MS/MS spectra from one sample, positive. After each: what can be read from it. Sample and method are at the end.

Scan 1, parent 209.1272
108.044 3.85 C6H6NO+
109.028 0.78
125.071 16.03 C6H9N2O+ loss of C5H8O
126.055 35.40 C6H8NO2+ loss of C5H9N
135.055 1.86 C7H7N2O+ loss of C4H10O
163.039 0.80
181.049 1.58
191.118 2.22 C11H15N2O+ loss of H2O
192.102 0.80
209.128 100.00 C11H17N2O2+ precursor
Result: Composition C11H17N2O2+; not identified further. Retention 7.8 min.

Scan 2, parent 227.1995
95.085 38.82 C7H11+
107.085 12.63 C8H11+
109.101 50.63 C8H13+
121.101 34.45 C9H13+
123.117 23.94 C9H15+
135.117 34.47
149.132 45.87 C11H17+ loss of C3H10O2
151.148 92.09 C11H19+ loss of C3H8O2
155.106 11.98 C9H15O2+ loss of C5H12
181.159 11.42 C12H21O+ loss of C2H6O
191.179 100.00 C14H23+ loss of 2 H2O
192.183 12.84
209.190 9.84 C14H25O+ loss of H2O
227.200 99.07 C14H27O2+ precursor
Result: Composition C14H27O2+; not identified further. Retention 9.0 min.

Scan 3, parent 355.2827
95.085 9.14 C7H11+
109.101 8.46 C8H13+
123.117 8.53 C9H15+
135.117 8.96 C10H15+
149.132 9.55 C11H17+
153.127 8.05 C10H17O+
219.210 23.65 C16H27+
237.221 29.19 C16H29O+
247.205 9.12
265.216 25.59 C17H29O2+ loss of C4H10O2
283.226 100.00 C17H31O3+ loss of C4H8O
301.237 58.30 C17H33O4+ loss of C4H6
337.273 15.00 C21H37O3+ loss of H2O
355.283 48.47 C21H39O4+ precursor
Result: Composition C21H39O4+; not identified further. Retention 28.4 min.
Structure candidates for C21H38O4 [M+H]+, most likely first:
25% 1,6-dioxacyclotricosane-7,23-dione, O=C1CCCCCCCCCCCCCCCC(=O)OCCCCO1
75% other

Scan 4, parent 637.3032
337.023 5.99 C7H13O15+
393.086 14.89 C11H21O15+
469.116 4.61 C17H25O15+
525.179 37.18 C21H33O15+
581.242 100.00 C25H41O15+ loss of C4H8
637.303 14.45 C29H49O15+ precursor
Result: Formula only (level 4): C29H48O15, [M+H]+. Retention 28.4 min.

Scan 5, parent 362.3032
134.970 3.66
161.165 5.30
163.110 4.79
175.086 7.76
189.154 4.63
203.153 6.99
235.174 3.74
261.273 3.54
263.170 5.92
285.298 3.93
295.300 5.97 C20H39O+ loss of C3HNO
313.252 12.94 C22H33O+ loss of CH7NO
344.284 7.47
345.277 100.00 C23H37O2+ loss of NH3
Result: Composition C23H40NO2+; not identified further. Retention 34.0 min.

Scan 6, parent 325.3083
95.085 27.82 C7H11+
97.101 19.99 C7H13+
103.075 7.77 C5H11O2+
109.101 25.18 C8H13+
111.117 9.21 C8H15+
121.101 5.05 C9H13+
123.117 16.34 C9H15+
135.117 7.51 C10H15+
137.132 6.70 C10H17+
149.132 8.58 C11H17+
163.147 4.85 C12H19+
253.252 14.16 C17H33O+ loss of C4H8O
271.263 100.00 C17H35O2+ loss of C4H6
325.303 34.75
Result: Composition C21H41O2+; not identified further. Retention 36.0 min.
Structure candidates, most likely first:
18% cyclobutyl heptadecanoate, CCCCCCCCCCCCCCCCC(=O)OC1CCC1 as [M+H]+
3% CCCCCCCCCCCCCCCCC(=O)OC(C)C(C)O as [M+H-H2O]+
79% other

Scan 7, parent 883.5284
185.133 11.25 C14H17+
199.149 7.16 C15H19+
213.165 8.18 C16H21+
227.180 7.25 C17H23+
269.226 24.84 C20H29+
283.017 9.54
283.241 11.98 C21H31+
293.227 37.74 C22H29+
311.236 67.63 C22H31O+
313.273 100.00 C19H37O3+
367.261 98.44
385.275 17.37
623.504 69.82 C41H67O4+
641.513 7.72
Result: Lipid PI 38:6 (C47H79O13P, [M+H]+); chains and positions are not fixed. Retention 43.8 min.

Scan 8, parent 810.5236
91.054 6.79 C7H7+
95.085 9.30 C7H11+
97.101 5.71 C7H13+
105.069 6.76 C8H9+
121.101 9.71 C9H13+
133.101 6.62 C10H13+
135.116 5.96 C10H15+
184.073 100.00 C5H15NO4P+
203.179 12.34 C15H23+
207.998 6.90
265.252 10.56 C18H33O+
339.289 72.17 C21H39O3+
625.517 72.27
627.530 6.19
Result: C44H77NO10P+; most likely C44H76NO10P as [M+H]+. No structure assigned. Likely class: Glycerophospholipids. Retention 47.4 min.

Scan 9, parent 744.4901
120.966 15.00
145.998 6.26 C2H6NNaO3P+
164.008 40.09 C2H8NNaO4P+
184.073 45.58
185.077 3.68
279.268 8.38 C19H35O+
386.243 4.33 C18H38NNaO4P+
417.237 3.18
461.206 16.92 C23H35NaO6P+
581.492 11.29
603.473 48.39 C39H64NaO3+
621.484 5.65
701.451 100.00 C39H67NaO7P+ loss of C2H5N
744.491 24.19 C41H72NNaO7P+ precursor
Result: Composition C41H72NNaO7P+; not identified further. Likely class: Glycerophospholipids. Retention 53.3 min.

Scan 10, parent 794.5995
146.982 10.89 C2H5NaO4P+
184.073 100.00
589.555 14.54
611.537 10.60
653.548 4.83
735.529 45.85 C41H77NaO7P+ loss of C3H9N
794.604 12.16 C44H86NNaO7P+ precursor
Result: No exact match. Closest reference: PC 36:1 ([M+Na]+ 810.5983), shifted by -15.9949 (-O). Ion C44H86NNaO7P+, neutral C44H86NO7P. The link is tentative. Retention 58.7 min.

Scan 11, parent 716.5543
95.085 3.67
97.101 2.63
121.101 3.69
135.117 3.94
184.073 22.60 C5H15NO4P+
265.252 2.95
280.300 6.84 C19H38N+
294.315 3.01
311.258 2.62
325.273 45.19 C20H37O3+
339.289 100.00 C21H39O3+
353.304 12.18 C22H41O3+
378.276 15.55 C19H41NO4P+
392.292 6.81 C20H43NO4P+
Result: C40H79NO7P+; most likely C40H78NO7P as [M+H]+. No structure assigned. Likely class: Glycerophospholipids. Retention 59.6 min.

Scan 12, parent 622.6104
95.085 2.50 C7H11+
97.101 1.48 C7H13+
109.101 2.05 C8H13+
111.117 0.98 C8H15+
123.117 1.00 C9H15+
254.284 1.14 C17H36N+
266.284 12.34 C18H36N+
284.294 19.01 C18H38NO+
338.342 1.57 C22H44NO+
356.352 7.98 C22H46NO2+
604.594 7.43
604.672 1.57
605.603 0.98
622.612 100.00 C40H80NO3+ precursor
Result: C40H80NO3+; most likely C40H79NO3 as [M+H]+. No structure assigned. Likely class: Sphingolipids. Retention 61.4 min.

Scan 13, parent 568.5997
282.315 0.51
283.282 0.63
294.315 0.60 C20H40N+
296.331 12.99 C20H42N+
297.334 1.27
298.310 1.31 C19H40NO+
300.326 3.73 C19H42NO+
312.326 2.64 C20H42NO+
550.592 3.79 C37H76NO+ loss of H2O
551.596 0.71
568.602 100.00 C37H78NO2+ precursor
Result: C37H78NO2+; most likely C37H77NO2 as [M+H]+. No structure assigned. Retention 61.9 min.
Structure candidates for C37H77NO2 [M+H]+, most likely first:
24% 1-[2-hydroxyoctadecyl(methyl)amino]octadecan-2-ol, CCCCCCCCCCCCCCCCC(O)CN(C)CC(O)CCCCCCCCCCCCCCCC
6% CCCCCCCCCCCCCCCCCC[N+](C)([O-])CC(O)CCCCCCCCCCCCCCCC (in silico)
70% other

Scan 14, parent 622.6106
256.263 4.10 C16H34NO+
264.269 2.35
265.272 2.75
266.285 7.73 C18H36N+
284.295 19.71 C18H38NO+
302.305 7.64 C18H40NO2+
338.341 2.91
586.592 5.94 C40H76NO+ loss of 2 H2O
604.602 100.00 C40H78NO2+ loss of H2O
605.602 2.82
Result: C40H80NO3+; most likely C40H79NO3 as [M+H]+. No structure assigned. Likely class: Sphingolipids. Retention 62.6 min.

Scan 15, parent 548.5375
95.085 2.48
97.101 2.74
109.101 2.11
111.117 2.07
121.101 2.21
135.117 2.88
149.133 2.61
247.242 9.63 C18H31+
264.269 3.24
265.253 10.82 C18H33O+
282.279 29.79 C18H36NO+
284.294 100.00 C18H38NO+
Result: Composition C36H70NO2+; not identified further. Likely class: Fatty Acyls. Retention 64.7 min.

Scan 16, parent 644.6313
250.252 2.78
252.268 12.59 C17H34N+
264.268 100.00 C18H34N+
266.284 3.42
278.284 28.78 C19H36N+
282.278 18.51 C18H36NO+
292.299 5.11 C20H38N+
296.294 5.10 C19H38NO+
626.624 3.21
Result: Head-group and chain ions give ceramide: Cer 18:1;O2/25:1, C43H83NO3, [M+H-H2O]+. Retention 64.8 min.

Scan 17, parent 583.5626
191.207 4.89
219.154 4.52
229.150 8.83
313.300 13.19
495.426 6.07
511.417 4.47
519.634 4.74
523.432 9.98
525.479 7.36
527.447 11.39
547.570 5.05
548.585 5.95
565.556 100.00 C37H73O3+ loss of H2O
566.571 19.62
Result: Composition C37H75O4+; not identified further. Retention 65.3 min.

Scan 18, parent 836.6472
91.054 29.00 C7H7+
93.070 25.42 C7H9+
95.085 26.54 C7H11+
105.070 23.02 C8H9+
119.085 36.47 C9H11+
120.966 18.52
121.101 20.07 C9H13+
129.055 22.30 C6H9O3+
133.101 24.02 C10H13+
184.073 44.04 C5H15NO4P+
203.179 25.12 C15H23+
361.274 57.03 C23H37O3+
378.409 100.00 C26H52N+
476.385 40.43 C26H55NO4P+
Result: Composition C49H91NO7P+; not identified further. Likely class: Glycerophospholipids. Retention 65.4 min.

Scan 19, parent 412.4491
282.315 66.50 C19H40N+
283.323 10.52
284.331 31.08 C19H42N+
300.326 100.00 C19H42NO+
301.329 2.19
368.425 3.79
412.451 82.42 C27H58NO+ precursor
Result: C27H58NO+; most likely C27H58NO as [M]+. No structure assigned. Likely class: Organonitrogen compounds. Retention 66.8 min.

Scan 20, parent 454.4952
216.232 2.84
282.315 64.21 C19H40N+
283.323 5.71
284.331 37.67 C19H42N+
300.326 100.00 C19H42NO+
352.869 2.84
370.879 2.13
410.471 3.30
454.497 50.05 C30H64NO+ precursor
Result: C30H64NO+; most likely C30H64NO as [M]+. No structure assigned. Retention 69.0 min.

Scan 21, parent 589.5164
93.069 15.24 C7H9+
95.085 61.82 C7H11+
97.101 36.70 C7H13+
107.085 15.95 C8H11+
109.101 38.03 C8H13+
111.116 18.40 C8H15+
121.101 47.66 C9H13+
123.117 16.59 C9H15+
135.117 47.08 C10H15+
149.132 21.55 C11H17+
151.148 10.58 C11H19+
251.236 18.57 C17H31O+
265.252 19.24 C18H33O+
589.518 100.00 C38H69O4+ precursor
Result: Composition C38H69O4+; not identified further. Likely class: Glycerolipids. Retention 70.9 min.

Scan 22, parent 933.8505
95.085 20.89 C7H11+
97.101 11.39 C7H13+
109.101 14.44 C8H13+
121.101 11.14 C9H13+
265.252 14.21 C18H33O+
266.255 17.15
604.537 28.52
605.540 53.42 C38H71NO4+•
606.543 37.72 C38H72NO4+
631.562 14.36 C36H75N2O6+
632.567 51.71
633.571 100.00 C40H75NO4+•
634.575 76.37 C40H76NO4+
649.515 17.31
Result: Formula C58H109NO6 ([M+NH4]+), rings plus double bonds: 5. No structure assigned. Retention 72.0 min.

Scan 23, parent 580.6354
282.315 2.72
296.331 3.75
300.326 100.00 C19H42NO+
324.362 3.48
328.357 3.07
338.378 18.41 C23H48N+
492.549 2.74
562.628 3.32
580.638 66.41 C39H82NO+ precursor
Result: C39H82NO+; most likely C39H81NO as [M+H]+. No structure assigned. Retention 73.3 min.

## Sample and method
Species: Homo sapiens
Acquired on: LTQ Orbitrap Velos
Time: 18 hours
Treatment: MERS-CoV delta16 mutant infection
Method: lipidomics, positive mode
Material: Calu-3 2B4 cells
Project: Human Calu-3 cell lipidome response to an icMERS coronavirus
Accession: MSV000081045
